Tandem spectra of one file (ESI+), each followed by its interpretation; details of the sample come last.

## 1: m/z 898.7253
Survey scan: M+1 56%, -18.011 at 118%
strong (>30%): 184.0737 [C5H15NO4P+]
medium (5-30%): 86.0972 [C5H12N+]
weak (<5%): 64.0586 521.3502 683.8770 887.7535
Result: Level 3: PC 44:2 | C52H100NO8P | [M+H]+. RT 196 s. Collision energy 30.

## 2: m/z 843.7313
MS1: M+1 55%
strong (>30%): 184.0735 [C5H15NO4P+]
medium (5-30%): 86.0973 [C5H12N+]
weak (<5%): 125.0001
Result: The ion is C49H100N2O6P+. Likely class: Sphingolipids. (p = 0.99). RT 197 s. Collision energy 30.

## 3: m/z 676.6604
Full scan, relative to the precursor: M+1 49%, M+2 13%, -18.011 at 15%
strong (>30%): 264.2690 [C18H34N+]
medium (5-30%): 252.2688 282.2793 292.3004 [C20H38N+]
weak (<5%): 616.1757
Result: Level 3: Cer 18:1;O2/26:1 | C44H85NO3 | [M+H]+. RT 198 s. Collision energy 30.

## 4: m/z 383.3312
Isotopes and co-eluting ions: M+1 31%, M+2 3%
strong (>30%): 383.3315 [C27H43O+ (precursor)]
medium (5-30%): 81.0708 [C6H9+]
weak (<5%): 62.0507 63.9262 71.0867 [C5H11+] 83.0864 [C6H11+] 93.0707 [C7H9+] 95.0862 [C7H11+] 107.0498 [C7H7O+] 107.0860 [C8H11+] 109.1018 [C8H13+] 111.1170 [C8H15+] 143.0859 [C11H11+] 147.1179 [C11H15+] 157.1018 [C12H13+] 204.0085 243.1775 247.2441 [C18H31+] 265.2003 273.2859 365.3208 [C27H41+]
Result: The ion is C27H43O+. Likely class: Steroids and steroid derivatives. (p = 1.00). RT 198 s. Collision energy 30.

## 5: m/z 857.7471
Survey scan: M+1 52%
strong (>30%): 184.0737 [C5H15NO4P+]
medium (5-30%): 86.0971 [C5H12N+]
weak (<5%): 125.0004 185.0774
Result: Level 3: SM 45:1;O2 | C50H101N2O6P | [M+H]+. RT 198 s. Collision energy 30.

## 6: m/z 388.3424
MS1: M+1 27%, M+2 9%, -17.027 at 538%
strong (>30%): 111.0447 [C6H7O2+] 129.0550 [C6H9O3+] 147.0657 [C6H11O4+]
medium (5-30%): 57.0710 [C4H9+] 71.0864 [C5H11+] 88.1129 101.0605 [C5H9O2+] 238.2938 273.9631 299.1834
Result: The ion is C22H46NO4+. Likely class: Fatty Acyls. (p = 1.00). RT 198 s. Collision energy 30.

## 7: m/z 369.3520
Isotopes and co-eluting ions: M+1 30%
strong (>30%): 81.0708 [C6H9+] 95.0863 [C7H11+] 109.1018 [C8H13+] 135.1172 [C10H15+] 147.1171 [C11H15+] 161.1328 [C12H17+] 369.3520 [C27H45+ (precursor)]
medium (5-30%): 57.0710 [C4H9+] 69.0709 [C5H9+] 71.0865 [C5H11+] 83.0864 [C6H11+] 93.0707 [C7H9+] 97.1019 [C7H13+] 107.0863 [C8H11+] 111.1175 [C8H15+] 119.0861 [C9H11+] 121.1017 [C9H13+] 123.1173 [C9H15+] 133.1015 [C10H13+] 149.1329 [C11H17+] 163.1483 [C12H19+] 175.1485 [C13H19+] 189.1641 [C14H21+] 201.1645 [C15H21+] 203.1799 [C15H23+] 215.1799 [C16H23+] 243.2116 [C18H27+] 259.2427 [C19H31+]
Result: The ion is C27H45+. Likely class: Steroids and steroid derivatives. (p = 1.00). RT 199 s. Collision energy 30.

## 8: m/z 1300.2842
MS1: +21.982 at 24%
strong (>30%): 264.2690 [C18H34N+]
medium (5-30%): 252.2690 [C17H34N+] 282.2792 632.6297 634.6469 635.6517
weak (<5%): 264.2976 265.2715 368.3900 [C24H50NO+] 460.2762 594.6472 695.8192
Result: The ion is C84H167N2O6+. Likely class: Sphingolipids. (p = 0.96). RT 199 s. Collision energy 30.

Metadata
Organism or sample type: Homo sapiens
MS platform: Thermo Q Exactive Orbitrap
Study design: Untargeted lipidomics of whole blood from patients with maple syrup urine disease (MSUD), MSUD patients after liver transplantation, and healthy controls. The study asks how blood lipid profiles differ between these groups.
Method: reversed-phase C18, positive mode
Material: whole blood
Extract: methanol
Clinical group: healthy control
Sample: sample source: Whole blood
Dataset: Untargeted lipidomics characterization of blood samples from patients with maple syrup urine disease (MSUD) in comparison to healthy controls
